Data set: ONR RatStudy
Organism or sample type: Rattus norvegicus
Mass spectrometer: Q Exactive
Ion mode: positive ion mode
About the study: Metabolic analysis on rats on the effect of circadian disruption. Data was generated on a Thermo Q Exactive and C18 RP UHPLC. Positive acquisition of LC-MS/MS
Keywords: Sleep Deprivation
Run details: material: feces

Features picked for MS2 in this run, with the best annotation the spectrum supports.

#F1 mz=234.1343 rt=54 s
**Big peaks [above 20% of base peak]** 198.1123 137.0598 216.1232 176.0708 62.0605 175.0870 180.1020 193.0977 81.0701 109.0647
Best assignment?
Likely formula C10H19NO5 ([M+H]+, ion C10H20NO5+). Confidence 0.94.
Annotated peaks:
  62.0605 C2H8NO+
  81.0701 C6H9+
  109.0647 C7H9O+
  137.0598 C8H9O2+ loss of C2H11NO3
  180.1020 C10H14NO2+ loss of 3 H2O
  198.1123 C10H16NO3+ loss of 2 H2O
  216.1232 C10H18NO4+ loss of H2O

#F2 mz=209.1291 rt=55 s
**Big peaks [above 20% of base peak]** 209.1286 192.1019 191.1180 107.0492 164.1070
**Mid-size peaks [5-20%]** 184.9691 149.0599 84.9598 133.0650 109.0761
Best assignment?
Best ion formula, uncertain: C11H17N2O2+. Confidence 0.51.
Annotated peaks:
  107.0492 C7H7O+
  109.0761 C6H9N2+
  133.0650 C9H9O+ loss of C2H8N2O
  149.0599 C9H9O2+ loss of C2H8N2
  164.1070 C10H14NO+ loss of CH3NO
  191.1180 C11H15N2O+ loss of H2O
  192.1019 C11H14NO2+ loss of NH3
  209.1286 C11H17N2O2+ precursor

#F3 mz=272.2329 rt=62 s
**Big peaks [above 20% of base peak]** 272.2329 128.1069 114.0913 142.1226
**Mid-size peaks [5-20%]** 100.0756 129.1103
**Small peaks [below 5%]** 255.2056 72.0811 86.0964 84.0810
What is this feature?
The ion is C14H30N3O2+. Confidence 0.98.
Annotated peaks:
  72.0811 C4H10N+
  86.0964 C5H12N+
  100.0756 C5H10NO+
  114.0913 C6H12NO+
  128.1069 C7H14NO+
  142.1226 C8H16NO+
  255.2056 C14H27N2O2+ loss of NH3
  272.2329 C14H30N3O2+ precursor

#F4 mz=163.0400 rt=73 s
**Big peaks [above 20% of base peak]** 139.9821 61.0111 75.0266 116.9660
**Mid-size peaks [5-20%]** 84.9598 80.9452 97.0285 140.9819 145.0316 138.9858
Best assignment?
No confident match or formula.

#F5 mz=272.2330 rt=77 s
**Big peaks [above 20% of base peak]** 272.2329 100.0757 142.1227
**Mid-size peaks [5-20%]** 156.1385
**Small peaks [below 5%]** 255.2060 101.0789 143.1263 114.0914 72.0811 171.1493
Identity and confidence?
Likely formula C14H29N3O2 ([M+H]+, ion C14H30N3O2+). Confidence 0.81.
Annotated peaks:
  100.0757 C5H10NO+
  114.0914 C6H12NO+
  142.1227 C8H16NO+
  156.1385 C9H18NO+
  255.2060 C14H27N2O2+ loss of NH3
  272.2329 C14H30N3O2+ precursor
Ranked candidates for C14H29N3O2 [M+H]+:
  CCCCC(=O)NCCCCNCCCNC(C)=O (in silico) 0.16
  CCCCC(=O)NCCCNCCCCNC(C)=O (in silico) 0.05
  other 0.79

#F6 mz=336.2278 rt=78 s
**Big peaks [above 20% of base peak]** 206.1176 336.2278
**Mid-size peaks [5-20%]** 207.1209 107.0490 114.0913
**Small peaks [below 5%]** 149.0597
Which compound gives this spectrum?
Likely formula C18H29N3O3 ([M+H]+, ion C18H30N3O3+). Class: Phenols. Confidence 0.99.
Annotated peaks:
  107.0490 C7H7O+
  114.0913 C6H12NO+
  149.0597 C9H9O2+
  206.1176 C12H16NO2+
  336.2278 C18H30N3O3+ precursor
Ranked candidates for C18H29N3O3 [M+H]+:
  CC(=O)NCCCCNCCCNC(=O)CCc1ccc(O)cc1 (in silico) 0.22
  other 0.78

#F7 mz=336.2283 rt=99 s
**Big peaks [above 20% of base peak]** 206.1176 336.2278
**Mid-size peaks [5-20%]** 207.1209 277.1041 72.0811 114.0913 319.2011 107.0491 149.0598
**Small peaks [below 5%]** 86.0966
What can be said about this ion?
Likely formula C18H29N3O3 ([M+H]+, ion C18H30N3O3+). Class: Phenols. Confidence 0.95.
Annotated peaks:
  72.0811 C4H10N+
  107.0491 C7H7O+
  114.0913 C6H12NO+
  149.0598 C9H9O2+
  206.1176 C12H16NO2+
  319.2011 C18H27N2O3+ loss of NH3
  336.2278 C18H30N3O3+ precursor
Ranked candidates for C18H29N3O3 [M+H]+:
  CC(=O)NCCCCNCCCNC(=O)CCc1ccc(O)cc1 (in silico) 0.22
  other 0.78

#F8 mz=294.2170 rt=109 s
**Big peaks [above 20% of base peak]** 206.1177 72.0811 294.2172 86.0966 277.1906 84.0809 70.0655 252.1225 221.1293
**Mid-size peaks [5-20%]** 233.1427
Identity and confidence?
Best ion formula, uncertain: C16H28N3O2+. Confidence 0.66.
Annotated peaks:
  70.0655 C4H8N+
  72.0811 C4H10N+
  84.0809 C5H10N+
  86.0966 C5H12N+
  206.1177 C12H16NO2+ loss of C4H12N2
  221.1293 C12H17N2O2+ loss of C4H11N
  277.1906 C16H25N2O2+ loss of NH3
  294.2172 C16H28N3O2+ precursor
Ranked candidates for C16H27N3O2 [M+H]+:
  Cc1ccc(OCC(=O)NCCCNCCCCN)cc1 (in silico) 0.09
  Cc1ccccc1OCC(=O)NCCCNCCCCN (in silico) 0.05
  other 0.86

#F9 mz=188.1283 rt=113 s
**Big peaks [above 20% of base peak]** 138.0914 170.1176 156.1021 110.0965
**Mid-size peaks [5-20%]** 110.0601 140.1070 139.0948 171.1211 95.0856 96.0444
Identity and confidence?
Likely formula C9H17NO3 ([M+H]+, ion C9H18NO3+). Confidence 0.99.
Annotated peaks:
  95.0856 C7H11+ loss of C2H7NO3
  96.0444 C5H6NO+ loss of C4H12O2
  110.0601 C6H8NO+ loss of C3H10O2
  110.0965 C7H12N+ loss of C2H6O3
  138.0914 C8H12NO+ loss of CH6O2
  140.1070 C8H14NO+ loss of CH4O2
  156.1021 C8H14NO2+ loss of CH4O
  170.1176 C9H16NO2+ loss of H2O

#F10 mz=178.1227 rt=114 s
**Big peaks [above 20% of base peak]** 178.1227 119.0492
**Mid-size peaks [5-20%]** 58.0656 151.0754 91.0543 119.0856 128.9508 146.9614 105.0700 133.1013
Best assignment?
Likely formula C11H15NO ([M+H]+, ion C11H16NO+). Confidence 0.97.
Annotated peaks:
  58.0656 C3H8N+
  91.0543 C7H7+ loss of C4H9NO
  105.0700 C8H9+ loss of C3H7NO
  119.0492 C8H7O+ loss of C3H9N
  119.0856 C9H11+ loss of C2H5NO
  133.1013 C10H13+ loss of CH3NO
  178.1227 C11H16NO+ precursor

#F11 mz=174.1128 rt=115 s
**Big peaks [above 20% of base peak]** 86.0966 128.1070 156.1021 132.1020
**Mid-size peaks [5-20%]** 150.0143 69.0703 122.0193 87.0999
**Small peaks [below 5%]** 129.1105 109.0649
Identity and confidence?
Level 3: C8H15NO3 | [M+H]+ | N-acetyl-l-leucine or isomer | CC(=O)NC(CC(C)C)C(=O)O. Class: Organic acids and derivatives / Carboxylic acids and derivatives.
Annotated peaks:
  86.0966 C5H12N+ loss of C3H4O3
  128.1070 C7H14NO+ loss of CH2O2
  132.1020 C6H14NO2+ loss of C2H2O
  156.1021 C8H14NO2+ loss of H2O

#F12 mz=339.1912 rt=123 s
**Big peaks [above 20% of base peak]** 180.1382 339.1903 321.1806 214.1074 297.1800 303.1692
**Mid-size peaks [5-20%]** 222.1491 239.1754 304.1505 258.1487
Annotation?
Best ion formula, uncertain: C17H27N2O5+. Confidence 0.63.
Annotated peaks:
  180.1382 C11H18NO+
  214.1074 C10H16NO4+
  222.1491 C13H20NO2+
  239.1754 C13H23N2O2+
  258.1487 C16H20NO2+ loss of CH7NO3
  297.1800 C15H25N2O4+ loss of C2H2O
  303.1692 C17H23N2O3+ loss of 2 H2O
  321.1806 C17H25N2O4+ loss of H2O
  339.1903 C17H27N2O5+ precursor

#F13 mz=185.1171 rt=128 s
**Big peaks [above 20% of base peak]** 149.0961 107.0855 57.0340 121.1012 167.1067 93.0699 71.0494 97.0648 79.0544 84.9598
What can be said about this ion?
Likely formula C10H16O3 ([M+H]+, ion C10H17O3+). Confidence 0.77.
Annotated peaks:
  57.0340 C3H5O+
  71.0494 C4H7O+
  79.0544 C6H7+
  93.0699 C7H9+ loss of C3H8O3
  97.0648 C6H9O+ loss of C4H8O2
  107.0855 C8H11+ loss of C2H6O3
  149.0961 C10H13O+ loss of 2 H2O
  167.1067 C10H15O2+ loss of H2O

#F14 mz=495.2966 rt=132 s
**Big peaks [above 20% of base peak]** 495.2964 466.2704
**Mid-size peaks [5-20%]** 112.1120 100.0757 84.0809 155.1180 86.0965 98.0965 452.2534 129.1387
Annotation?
Likely formula C28H38N4O4 ([M+H]+, ion C28H39N4O4+). Class: Macrolactams. Confidence 0.94.
Annotated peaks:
  84.0809 C5H10N+
  86.0965 C5H12N+
  98.0965 C6H12N+
  100.0757 C5H10NO+
  112.1120 C7H14N+
  129.1387 C7H17N2+
  155.1180 C8H15N2O+
  452.2534 C26H34N3O4+ loss of C2H5N
  466.2704 C27H36N3O4+ loss of CH3N
  495.2964 C28H39N4O4+ precursor
Ranked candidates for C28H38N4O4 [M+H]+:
  O=C1CC2NCCCNCCCCN(CCCN1)C(=O)CCc1ccc(O)c(c1)Oc1ccc2cc1 (in silico) 0.17
  O=C1CC2NCCCNCCCCN(CCCN1)C(=O)C(Cc1ccc(O)cc1)c1cc2ccc1O (in silico) 0.03
  other 0.80

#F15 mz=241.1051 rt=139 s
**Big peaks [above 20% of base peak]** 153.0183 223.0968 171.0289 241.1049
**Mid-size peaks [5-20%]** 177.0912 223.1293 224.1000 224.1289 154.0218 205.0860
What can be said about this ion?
Likely formula C12H16O5 ([M+H]+, ion C12H17O5+). Confidence 0.97.
Annotated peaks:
  153.0183 C7H5O4+ loss of C5H12O
  171.0289 C7H7O5+ loss of C5H10
  177.0912 C11H13O2+ loss of CH2O2 + H2O
  205.0860 C12H13O3+ loss of 2 H2O
  223.0968 C12H15O4+ loss of H2O
  241.1049 C12H17O5+ precursor

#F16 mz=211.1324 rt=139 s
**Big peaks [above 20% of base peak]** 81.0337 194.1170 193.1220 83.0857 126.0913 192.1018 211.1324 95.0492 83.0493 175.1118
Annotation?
Likely formula C12H18O3 ([M+H]+, ion C12H19O3+). Confidence 0.93.
Annotated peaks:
  81.0337 C5H5O+
  83.0493 C5H7O+
  83.0857 C6H11+
  95.0492 C6H7O+
  175.1118 C12H15O+ loss of 2 H2O
  193.1220 C12H17O2+ loss of H2O
  211.1324 C12H19O3+ precursor
Ranked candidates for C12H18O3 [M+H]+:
  2-furan-octanoic acid, O=C(O)CCCCCCCc1ccco1 0.43
  other 0.57

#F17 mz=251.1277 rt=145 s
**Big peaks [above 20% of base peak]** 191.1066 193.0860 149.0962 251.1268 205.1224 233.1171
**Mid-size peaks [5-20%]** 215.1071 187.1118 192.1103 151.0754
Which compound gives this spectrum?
The ion is C14H19O4+. Confidence 1.00.
Annotated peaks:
  149.0962 C10H13O+
  151.0754 C9H11O2+
  187.1118 C13H15O+ loss of CH2O2 + H2O
  191.1066 C12H15O2+ loss of C2H4O2
  193.0860 C11H13O3+ loss of C3H6O
  205.1224 C13H17O2+ loss of CH2O2
  215.1071 C14H15O2+ loss of 2 H2O
  233.1171 C14H17O3+ loss of H2O
  251.1268 C14H19O4+ precursor

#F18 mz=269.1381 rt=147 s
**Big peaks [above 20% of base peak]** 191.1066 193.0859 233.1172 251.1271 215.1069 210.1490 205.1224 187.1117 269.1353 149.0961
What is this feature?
Level 4: C14H21O5+.
Annotated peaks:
  149.0961 C10H13O+
  187.1117 C13H15O+ loss of CH6O4
  191.1066 C12H15O2+ loss of C2H6O3
  193.0859 C11H13O3+ loss of C3H8O2
  205.1224 C13H17O2+ loss of CH2O2 + H2O
  215.1069 C14H15O2+ loss of 3 H2O
  233.1172 C14H17O3+ loss of 2 H2O
  251.1271 C14H19O4+ loss of H2O
  269.1353 C14H21O5+ precursor

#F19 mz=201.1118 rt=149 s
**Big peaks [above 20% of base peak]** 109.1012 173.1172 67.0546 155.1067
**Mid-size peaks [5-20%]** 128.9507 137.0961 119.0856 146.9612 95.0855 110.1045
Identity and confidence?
The ion is C10H17O4+. Possibly formed in the source. Confidence 1.00.
Annotated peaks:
  67.0546 C5H7+
  95.0855 C7H11+
  109.1012 C8H13+ loss of C2H4O4
  119.0856 C9H11+ loss of CH6O4
  137.0961 C9H13O+ loss of CH2O2 + H2O
  155.1067 C9H15O2+ loss of CH2O2
  173.1172 C9H17O3+ loss of CO

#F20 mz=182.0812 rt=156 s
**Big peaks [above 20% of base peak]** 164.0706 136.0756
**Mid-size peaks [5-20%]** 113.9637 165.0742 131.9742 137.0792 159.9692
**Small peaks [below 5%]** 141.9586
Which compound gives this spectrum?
Likely formula C9H11NO3 ([M+H]+, ion C9H12NO3+). Confidence 0.90.
Annotated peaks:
  136.0756 C8H10NO+ loss of CH2O2
  164.0706 C9H10NO2+ loss of H2O

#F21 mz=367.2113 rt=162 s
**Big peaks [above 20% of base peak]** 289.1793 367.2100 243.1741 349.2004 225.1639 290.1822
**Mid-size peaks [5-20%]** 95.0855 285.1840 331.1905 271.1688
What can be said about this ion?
The ion is C20H31O6+. Confidence 1.00.
Annotated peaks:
  95.0855 C7H11+
  225.1639 C17H21+
  243.1741 C17H23O+
  271.1688 C18H23O2+ loss of C2H8O4
  285.1840 C19H25O2+ loss of CH6O4
  289.1793 C18H25O3+ loss of C2H6O3
  331.1905 C20H27O4+ loss of 2 H2O
  349.2004 C20H29O5+ loss of H2O
  367.2100 C20H31O6+ precursor

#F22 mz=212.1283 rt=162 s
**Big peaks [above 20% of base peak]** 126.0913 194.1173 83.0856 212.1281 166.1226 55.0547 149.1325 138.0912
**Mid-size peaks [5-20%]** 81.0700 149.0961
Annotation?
The ion is C11H18NO3+. Confidence 1.00.
Annotated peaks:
  55.0547 C4H7+
  81.0700 C6H9+
  83.0856 C6H11+
  126.0913 C7H12NO+ loss of C4H6O2
  138.0912 C8H12NO+ loss of C3H6O2
  149.0961 C10H13O+ loss of CH5NO2
  166.1226 C10H16NO+ loss of CH2O2
  194.1173 C11H16NO2+ loss of H2O
  212.1281 C11H18NO3+ precursor

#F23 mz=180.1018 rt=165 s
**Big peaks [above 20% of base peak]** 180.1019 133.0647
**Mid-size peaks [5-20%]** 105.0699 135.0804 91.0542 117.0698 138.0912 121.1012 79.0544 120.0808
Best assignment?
The ion is C10H14NO2+. Confidence 0.99.
Annotated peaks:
  79.0544 C6H7+
  91.0542 C7H7+ loss of C3H7NO2
  105.0699 C8H9+ loss of C2H5NO2
  117.0698 C9H9+ loss of CH5NO2
  120.0808 C8H10N+ loss of C2H4O2
  133.0647 C9H9O+ loss of CH5NO
  135.0804 C9H11O+ loss of CH3NO
  138.0912 C8H12NO+ loss of C2H2O
  180.1019 C10H14NO2+ precursor

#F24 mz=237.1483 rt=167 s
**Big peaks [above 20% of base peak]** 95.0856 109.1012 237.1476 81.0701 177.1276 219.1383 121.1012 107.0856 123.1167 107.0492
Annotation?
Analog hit: 2-(6-hydroxy-6-methyloctyl)-2H-furan-5-one | CCC(C)(O)CCCCCC1C=CC(=O)O1 | [M+H-H2O]+ | delta +27.9949 | +CO. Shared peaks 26, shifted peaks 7. That gives C14H21O3+. Treat the relationship as a lead only.
Annotated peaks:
  81.0701 C6H9+
  95.0856 C7H11+
  107.0492 C7H7O+
  107.0856 C8H11+
  109.1012 C8H13+
  123.1167 C9H15+
  177.1276 C12H17O+ loss of C2H4O2
  219.1383 C14H19O2+ loss of H2O
  237.1476 C14H21O3+ precursor

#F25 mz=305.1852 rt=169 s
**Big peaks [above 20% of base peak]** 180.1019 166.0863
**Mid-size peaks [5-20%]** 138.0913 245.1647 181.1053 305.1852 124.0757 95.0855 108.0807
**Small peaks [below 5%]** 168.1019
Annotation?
The ion is C17H25N2O3+. Confidence 0.98.
Annotated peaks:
  95.0855 C7H11+
  108.0807 C7H10N+
  124.0757 C7H10NO+
  138.0913 C8H12NO+
  166.0863 C9H12NO2+
  168.1019 C9H14NO2+
  180.1019 C10H14NO2+
  245.1647 C15H21N2O+ loss of C2H4O2
  305.1852 C17H25N2O3+ precursor

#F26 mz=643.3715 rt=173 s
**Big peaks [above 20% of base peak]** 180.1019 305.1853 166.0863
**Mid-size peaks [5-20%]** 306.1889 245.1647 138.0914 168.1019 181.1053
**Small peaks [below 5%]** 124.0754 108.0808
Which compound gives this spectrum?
Unassigned.

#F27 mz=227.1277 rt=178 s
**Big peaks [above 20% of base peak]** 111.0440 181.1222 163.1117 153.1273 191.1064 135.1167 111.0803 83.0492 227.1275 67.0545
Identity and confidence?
The ion is C12H19O4+. Confidence 1.00.
Annotated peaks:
  67.0545 C5H7+
  83.0492 C5H7O+
  111.0440 C6H7O2+
  111.0803 C7H11O+
  135.1167 C10H15+ loss of C2H4O4
  153.1273 C10H17O+ loss of C2H2O3
  163.1117 C11H15O+ loss of CH2O2 + H2O
  181.1222 C11H17O2+ loss of CH2O2
  191.1064 C12H15O2+ loss of 2 H2O
  227.1275 C12H19O4+ precursor

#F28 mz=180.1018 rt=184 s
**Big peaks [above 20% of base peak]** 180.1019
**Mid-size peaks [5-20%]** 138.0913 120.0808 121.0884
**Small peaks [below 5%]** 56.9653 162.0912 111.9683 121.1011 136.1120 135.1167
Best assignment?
The ion is C10H14NO2+. Possibly formed in the source. Confidence 0.99.
Annotated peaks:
  120.0808 C8H10N+ loss of C2H4O2
  136.1120 C9H14N+ loss of CO2
  138.0913 C8H12NO+ loss of C2H2O
  162.0912 C10H12NO+ loss of H2O
  180.1019 C10H14NO2+ precursor

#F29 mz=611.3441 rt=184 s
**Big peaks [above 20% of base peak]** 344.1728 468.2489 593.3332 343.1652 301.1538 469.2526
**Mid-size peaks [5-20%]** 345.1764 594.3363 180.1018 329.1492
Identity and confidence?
Likely formula C33H46N4O7 ([M+H]+, ion C33H47N4O7+). Class: Tetrapyrroles and derivatives. Confidence 0.97.
Annotated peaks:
  180.1018 C10H14NO2+
  301.1538 C17H21N2O3+
  329.1492 C18H21N2O4+
  343.1652 C19H23N2O4+
  344.1728 C19H24N2O4+•
  468.2489 C26H34N3O5+
  593.3332 C33H45N4O6+ loss of H2O

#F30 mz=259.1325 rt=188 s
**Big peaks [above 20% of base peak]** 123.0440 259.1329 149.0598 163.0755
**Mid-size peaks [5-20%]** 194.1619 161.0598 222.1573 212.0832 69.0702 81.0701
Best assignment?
The ion is C16H19O3+. Confidence 0.99.
Annotated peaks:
  69.0702 C5H9+
  81.0701 C6H9+
  123.0440 C7H7O2+
  149.0598 C9H9O2+
  161.0598 C10H9O2+ loss of C6H10O
  163.0755 C10H11O2+ loss of C6H8O
  212.0832 C14H12O2+•
  259.1329 C16H19O3+ precursor
